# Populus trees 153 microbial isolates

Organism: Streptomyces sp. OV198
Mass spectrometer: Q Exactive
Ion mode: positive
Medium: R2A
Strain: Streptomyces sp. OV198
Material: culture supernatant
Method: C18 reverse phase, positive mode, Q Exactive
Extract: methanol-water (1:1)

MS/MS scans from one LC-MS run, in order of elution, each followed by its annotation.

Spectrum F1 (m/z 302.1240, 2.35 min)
[103.0391,2.41],[116.0707,4.34] "C5H10NO2+",[118.0863,48.05] "C5H12NO2+",[139.0391,18.19] "C7H7O3+",[143.1181,5.42],[144.0657,3.88],[159.0919,5.80],[159.1017,2.31],[167.0341,12.27] "C8H7O4+",[184.0608,2.43],[185.0447,4.06] "C8H9O5+",[188.0709,5.67] "C11H10NO2+",[192.1020,7.66] "C11H14NO2+",[200.0919,27.15] "C9H14NO4+",[205.0974,7.24],[211.1443,2.52],[218.1026,30.35] "C9H16NO5+",[220.0971,17.22] "C12H14NO3+",[238.1077,100.00] "C12H16NO4+",[239.1110,7.68],[256.1183,18.51] "C12H18NO5+",[257.1291,12.41],[261.1236,2.49],[266.1026,5.56] "C13H16NO5+",[284.1132,14.62] "C13H18NO6+",[285.1247,6.10],[302.1236,3.37] "C13H20NO7+ (precursor)"
C13H20NO7+; most likely C13H19NO7 as [M+H]+. No structure assigned. Class: Carboxylic acids and derivatives. (p = 0.98)

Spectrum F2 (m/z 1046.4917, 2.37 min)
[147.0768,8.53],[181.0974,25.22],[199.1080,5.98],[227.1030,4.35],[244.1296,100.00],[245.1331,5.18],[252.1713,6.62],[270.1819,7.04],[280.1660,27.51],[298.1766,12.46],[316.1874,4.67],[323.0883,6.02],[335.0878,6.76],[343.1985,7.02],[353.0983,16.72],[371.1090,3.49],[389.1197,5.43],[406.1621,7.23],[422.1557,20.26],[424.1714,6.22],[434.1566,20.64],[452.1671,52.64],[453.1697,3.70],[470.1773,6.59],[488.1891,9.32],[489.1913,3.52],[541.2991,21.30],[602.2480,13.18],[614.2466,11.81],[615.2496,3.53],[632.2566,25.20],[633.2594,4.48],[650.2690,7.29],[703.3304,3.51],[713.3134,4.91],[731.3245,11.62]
Unknown.

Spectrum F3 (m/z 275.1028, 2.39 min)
[118.0652,2.89],[130.0653,9.15] "C9H8N+",[156.0811,2.38],[159.0918,81.93] "C10H11N2+",[160.0951,3.87],[168.0809,2.85],[184.0758,14.89] "C12H10NO+",[185.1075,2.66],[188.0708,7.31] "C11H10NO2+",[193.9301,2.35],[202.0864,100.00] "C12H12NO2+",[203.0898,6.27],[212.0707,2.53],[229.0974,4.00],[231.1125,2.65],[240.0658,6.83] "C14H10NO3+",[258.0764,12.60] "C14H12NO4+",[275.1028,5.45] "C14H15N2O4+ (precursor)"
C14H15N2O4+; most likely C14H14N2O4 as [M+H]+. No structure assigned. (p = 0.98).
Ranked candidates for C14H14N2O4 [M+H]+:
CC1(C(=O)O)NC(C(=O)O)Cc2c1[nH]c1ccccc21 (31%)
O=C(O)CC1NC(C(=O)O)Cc2c1[nH]c1ccccc21 (in silico) (9%)
3-(1H-indol-3-yl)-2-(2-oxopropanoylamino)propanoic acid, CC(=O)C(=O)NC(Cc1c[nH]c2ccccc12)C(=O)O (in silico) (3%)
none of these (57%)
